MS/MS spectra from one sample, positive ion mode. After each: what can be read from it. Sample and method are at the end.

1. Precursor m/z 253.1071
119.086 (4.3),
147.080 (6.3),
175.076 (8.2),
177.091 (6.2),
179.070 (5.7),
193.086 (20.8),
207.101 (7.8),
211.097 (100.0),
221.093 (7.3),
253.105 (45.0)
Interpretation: The ion is C13H17O5+. It comes off at 330 s.
Fragment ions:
253.105 C13H17O5+ (precursor)
211.097 C11H15O4+ (C2H2O lost)
193.086 C11H13O3+ (C2H4O2 lost)
179.070 C10H11O3+ (C3H6O2 lost)
177.091 C11H13O2+ (C2H4O3 lost)
175.076 C11H11O2+ (C2H6O3 lost)
147.080 C10H11O+
119.086 C9H11+

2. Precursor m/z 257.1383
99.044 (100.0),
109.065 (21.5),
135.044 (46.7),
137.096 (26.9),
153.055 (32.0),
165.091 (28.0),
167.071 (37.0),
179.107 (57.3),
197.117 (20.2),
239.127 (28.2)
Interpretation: C13H21O5+; most likely C13H20O5 as [M+H]+. No structure assigned. It comes off at 340 s.
Fragment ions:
197.117 C11H17O3+ (C2H4O2 lost)
179.107 C11H15O2+ (C2H6O3 lost)
167.071 C9H11O3+ (C4H10O2 lost)
165.091 C10H13O2+ (C3H8O3 lost)
153.055 C8H9O3+
137.096 C9H13O+
135.044 C8H7O2+
109.065 C7H9O+
99.044 C5H7O2+

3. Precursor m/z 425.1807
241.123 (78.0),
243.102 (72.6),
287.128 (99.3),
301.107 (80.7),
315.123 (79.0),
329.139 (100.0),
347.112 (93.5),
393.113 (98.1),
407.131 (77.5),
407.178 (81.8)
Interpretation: The ion is C21H29O9+. It comes off at 337 s.
Fragment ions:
329.139 C19H21O5+ (C2H8O4 lost)
315.123 C18H19O5+
287.128 C17H19O4+
243.102 C15H15O3+
241.123 C16H17O2+

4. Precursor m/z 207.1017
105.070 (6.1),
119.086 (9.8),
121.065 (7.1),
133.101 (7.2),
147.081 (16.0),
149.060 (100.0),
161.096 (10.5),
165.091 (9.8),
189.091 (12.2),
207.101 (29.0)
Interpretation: The ion is C12H15O3+. It comes off at 321 s.
Fragment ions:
207.101 C12H15O3+ (precursor)
189.091 C12H13O2+ (H2O lost)
165.091 C10H13O2+ (C2H2O lost)
161.096 C11H13O+ (CH2O2 lost)
149.060 C9H9O2+ (C3H6O lost)
147.081 C10H11O+ (C2H4O2 lost)
133.101 C10H13+ (C2H2O3 lost)
121.065 C8H9O+ (C4H6O2 lost)
119.086 C9H11+ (C3H4O3 lost)
105.070 C8H9+

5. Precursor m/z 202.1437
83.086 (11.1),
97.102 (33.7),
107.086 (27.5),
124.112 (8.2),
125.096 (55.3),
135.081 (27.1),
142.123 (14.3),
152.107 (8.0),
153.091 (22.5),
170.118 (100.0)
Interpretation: C10H20NO3+; most likely C10H19NO3 as [M+H]+. No structure assigned. It comes off at 335 s.
Possible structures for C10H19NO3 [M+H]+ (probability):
methyl 9-amino-9-oxononanoate, COC(=O)CCCCCCCC(N)=O (0.42)
10-amino-10-oxodecanoic acid, NC(=O)CCCCCCCCC(=O)O (0.03)
8-amino-3,6-dimethyl-8-oxooctanoic acid, CC(CCC(C)CC(=O)O)CC(N)=O (0.03)
not listed (0.52)
Fragment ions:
170.118 C9H16NO2+ (CH4O lost)
153.091 C9H13O2+ (CH7NO lost)
152.107 C9H14NO+ (CH6O2 lost)
142.123 C8H16NO+ (C2H4O2 lost)
135.081 C9H11O+ (CH9NO2 lost)
125.096 C8H13O+ (C2H7NO2 lost)
124.112 C8H14N+ (C2H6O3 lost)
107.086 C8H11+ (C2H9NO3 lost)
97.102 C7H13+
83.086 C6H11+

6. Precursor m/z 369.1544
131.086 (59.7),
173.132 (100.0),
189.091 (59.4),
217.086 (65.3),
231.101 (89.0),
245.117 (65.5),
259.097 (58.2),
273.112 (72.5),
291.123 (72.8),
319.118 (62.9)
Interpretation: C18H25O8+; most likely C18H24O8 as [M+H]+. No structure assigned. It comes off at 333 s.
Fragment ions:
319.118 C17H19O6+ (CH6O2 lost)
291.123 C16H19O5+ (C2H6O3 lost)
273.112 C16H17O4+ (C2H8O4 lost)
259.097 C15H15O4+
231.101 C14H15O3+
217.086 C13H13O3+
189.091 C12H13O2+
173.132 C13H17+
131.086 C10H11+

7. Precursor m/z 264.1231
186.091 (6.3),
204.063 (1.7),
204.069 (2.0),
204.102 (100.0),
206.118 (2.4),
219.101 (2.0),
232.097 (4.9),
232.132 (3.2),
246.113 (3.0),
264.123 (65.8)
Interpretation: The ion is C14H18NO4+. It comes off at 318 s.
Fragment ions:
264.123 C14H18NO4+ (precursor)
232.097 C13H14NO3+ (CH4O lost)
204.102 C12H14NO2+ (C2H4O2 lost)
186.091 C12H12NO+ (C2H6O3 lost)

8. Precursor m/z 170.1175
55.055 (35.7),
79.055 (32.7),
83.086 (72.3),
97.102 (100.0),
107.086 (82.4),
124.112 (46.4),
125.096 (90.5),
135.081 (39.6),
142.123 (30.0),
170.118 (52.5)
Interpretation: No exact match. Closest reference: Azelaic acid, O=C(O)CCCCCCCC(=O)O ([M+H-H2O]+ 171.1016), shifted by -0.9840 (+HN -O). Ion formula C9H16NO2+. The link is tentative. May be an in-source fragment of scan 5. It comes off at 335 s.
Fragment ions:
170.118 C9H16NO2+ (precursor)
135.081 C9H11O+ (H2O + NH3 lost)
125.096 C8H13O+ (CH3NO lost)
124.112 C8H14N+ (CH2O2 lost)
107.086 C8H11+ (CH5NO2 lost)
97.102 C7H13+ (C2H3NO2 lost)
83.086 C6H11+ (C3H5NO2 lost)
79.055 C6H7+ (C3H9NO2 lost)
55.055 C4H7+

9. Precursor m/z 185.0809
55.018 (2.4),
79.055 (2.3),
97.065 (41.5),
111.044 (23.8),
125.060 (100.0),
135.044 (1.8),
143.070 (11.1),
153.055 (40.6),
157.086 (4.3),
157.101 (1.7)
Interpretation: The ion is C9H13O4+. It comes off at 319 s.
Fragment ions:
157.086 C8H13O3+ (CO lost)
153.055 C8H9O3+ (CH4O lost)
143.070 C7H11O3+ (C2H2O lost)
125.060 C7H9O2+ (C2H4O2 lost)
111.044 C6H7O2+ (C3H6O2 lost)
97.065 C6H9O+ (C3H4O3 lost)

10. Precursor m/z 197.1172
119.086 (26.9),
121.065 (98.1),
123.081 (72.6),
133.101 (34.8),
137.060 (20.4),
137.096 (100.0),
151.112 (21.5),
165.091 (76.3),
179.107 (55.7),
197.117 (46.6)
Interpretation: The ion is C11H17O3+. It comes off at 334 s.
Fragment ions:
197.117 C11H17O3+ (precursor)
179.107 C11H15O2+ (H2O lost)
165.091 C10H13O2+ (CH4O lost)
151.112 C10H15O+ (CH2O2 lost)
137.096 C9H13O+ (C2H4O2 lost)
137.060 C8H9O2+ (C3H8O lost)
133.101 C10H13+ (CH2O2 + H2O lost)
123.081 C8H11O+ (C3H6O2 lost)
121.065 C8H9O+ (C3H8O2 lost)
119.086 C9H11+ (C2H6O3 lost)

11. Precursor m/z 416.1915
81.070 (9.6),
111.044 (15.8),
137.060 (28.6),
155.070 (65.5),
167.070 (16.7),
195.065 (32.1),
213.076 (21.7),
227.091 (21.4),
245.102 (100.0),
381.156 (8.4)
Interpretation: C19H30NO9+; most likely C19H26O9 as [M+NH4]+. No structure assigned. It comes off at 333 s.
Fragment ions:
381.156 C19H25O8+ (H2O + NH3 lost)
245.102 C11H17O6+
227.091 C11H15O5+
213.076 C10H13O5+
195.065 C10H11O4+
167.070 C9H11O3+
155.070 C8H11O3+
137.060 C8H9O2+
111.044 C6H7O2+
81.070 C6H9+

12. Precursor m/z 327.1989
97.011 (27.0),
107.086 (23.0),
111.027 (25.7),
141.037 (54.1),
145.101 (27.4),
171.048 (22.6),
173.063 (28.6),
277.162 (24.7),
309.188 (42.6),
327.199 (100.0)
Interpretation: The ion is C18H31O3S+. It comes off at 322 s.
Fragment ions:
327.199 C18H31O3S+ (precursor)
277.162 C17H25OS+ (CH6O2 lost)
173.063 C8H13O2S+
171.048 C8H11O2S+
145.101 C11H13+
141.037 C7H9OS+
111.027 C6H7S+
107.086 C8H11+
97.011 C5H5S+

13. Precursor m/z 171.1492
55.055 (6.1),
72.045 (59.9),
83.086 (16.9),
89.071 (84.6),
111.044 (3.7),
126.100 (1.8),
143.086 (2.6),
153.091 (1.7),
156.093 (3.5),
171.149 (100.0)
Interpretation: C9H19N2O+; most likely C9H18N2O as [M+H]+. No structure assigned. It comes off at 337 s.
Possible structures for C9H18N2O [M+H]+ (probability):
3-Cyclohexyl-1,1-dimethylurea, CN(C)C(=O)NC1CCCCC1 (0.25)
not listed (0.75)
Fragment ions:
171.149 C9H19N2O+ (precursor)
89.071 C3H9N2O+ (C6H10 lost)
83.086 C6H11+ (C3H8N2O lost)
72.045 C3H6NO+ (C6H13N lost)
55.055 C4H7+

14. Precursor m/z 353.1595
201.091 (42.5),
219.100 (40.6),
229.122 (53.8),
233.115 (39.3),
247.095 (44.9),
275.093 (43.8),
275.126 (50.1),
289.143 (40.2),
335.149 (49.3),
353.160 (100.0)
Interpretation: C18H25O7+; most likely C18H24O7 as [M+H]+. No structure assigned. It comes off at 331 s.
Fragment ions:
353.160 C18H25O7+ (precursor)
335.149 C18H23O6+ (H2O lost)
289.143 C17H21O4+ (CH2O2 + H2O lost)
229.122 C15H17O2+
201.091 C13H13O2+

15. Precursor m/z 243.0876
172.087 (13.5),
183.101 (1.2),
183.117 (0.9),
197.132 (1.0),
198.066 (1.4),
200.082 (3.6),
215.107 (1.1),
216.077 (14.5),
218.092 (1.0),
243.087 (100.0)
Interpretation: [M+H]+ of C12H10N4O2: lumichrome, Cc1cc2nc3[nH]c(=O)[nH]c(=O)c3nc2cc1C. Class: Pteridines and derivatives. It comes off at 315 s.
Possible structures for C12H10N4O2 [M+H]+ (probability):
lumichrome, Cc1cc2nc3[nH]c(=O)[nH]c(=O)c3nc2cc1C (0.92)
not listed (0.08)
Fragment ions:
243.087 C12H11N4O2+ (precursor)
216.077 C11H10N3O2+ (HCN lost)
200.082 C11H10N3O+ (HNCO lost)
198.066 C11H8N3O+ (CH3NO lost)
172.087 C10H10N3+ (C2HNO2 lost)

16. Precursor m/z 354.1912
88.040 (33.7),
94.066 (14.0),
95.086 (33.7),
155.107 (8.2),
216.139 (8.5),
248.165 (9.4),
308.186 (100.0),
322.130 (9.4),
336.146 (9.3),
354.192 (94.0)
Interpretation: C18H28NO6+; most likely C18H27NO6 as [M+H]+. No structure assigned. It comes off at 316 s.
Fragment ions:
354.192 C18H28NO6+ (precursor)
308.186 C17H26NO4+ (CH2O2 lost)
248.165 C15H22NO2+
216.139 C14H18NO+
155.107 C9H15O2+
95.086 C7H11+
94.066 C6H8N+
88.040 C3H6NO2+

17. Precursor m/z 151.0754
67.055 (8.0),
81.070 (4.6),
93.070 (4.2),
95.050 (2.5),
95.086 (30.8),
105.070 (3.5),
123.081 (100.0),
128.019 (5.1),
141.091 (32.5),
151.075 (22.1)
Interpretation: The ion is C9H11O2+. It comes off at 317 s.
Fragment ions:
151.075 C9H11O2+ (precursor)
123.081 C8H11O+ (CO lost)
95.086 C7H11+ (C2O2 lost)
93.070 C7H9+ (C2H2O2 lost)
81.070 C6H9+ (C3H2O2 lost)
67.055 C5H7+ (C4H4O2 lost)

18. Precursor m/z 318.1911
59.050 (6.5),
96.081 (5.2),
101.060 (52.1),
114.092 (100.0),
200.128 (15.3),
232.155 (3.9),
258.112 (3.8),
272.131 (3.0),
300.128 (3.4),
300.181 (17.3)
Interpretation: C15H28NO6+; most likely C15H27NO6 as [M+H]+. No structure assigned. Class: Fatty Acyls. It comes off at 323 s.
Fragment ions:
300.181 C15H26NO5+ (H2O lost)
200.128 C10H18NO3+
114.092 C6H12NO+
101.060 C5H9O2+
96.081 C6H10N+
59.050 C3H7O+

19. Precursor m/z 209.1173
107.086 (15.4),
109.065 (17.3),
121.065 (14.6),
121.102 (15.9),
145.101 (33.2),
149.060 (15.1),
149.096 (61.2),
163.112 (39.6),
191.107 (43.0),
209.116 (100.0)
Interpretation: No annotation. It comes off at 320 s.

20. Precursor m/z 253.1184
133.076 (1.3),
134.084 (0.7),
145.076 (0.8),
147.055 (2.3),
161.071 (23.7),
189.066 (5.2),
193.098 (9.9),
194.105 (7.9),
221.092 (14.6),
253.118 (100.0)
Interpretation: The ion is C12H17N2O4+. It comes off at 338 s.
Fragment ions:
253.118 C12H17N2O4+ (precursor)
221.092 C11H13N2O3+ (CH4O lost)
194.105 C10H14N2O2+•
193.098 C10H13N2O2+ (C2H4O2 lost)
189.066 C10H9N2O2+ (C2H8O2 lost)
161.071 C9H9N2O+ (C3H8O3 lost)
147.055 C8H7N2O+
133.076 C8H9N2+

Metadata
Source given for the study: dissolved organic matter
Mass spectrometer: Q Exactive Plus
Preparation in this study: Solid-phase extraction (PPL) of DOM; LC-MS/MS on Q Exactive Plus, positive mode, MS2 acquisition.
Material: dissolved organic matter, PPL extract
Title: NIOZ data for DOM interlaboratory study
Repository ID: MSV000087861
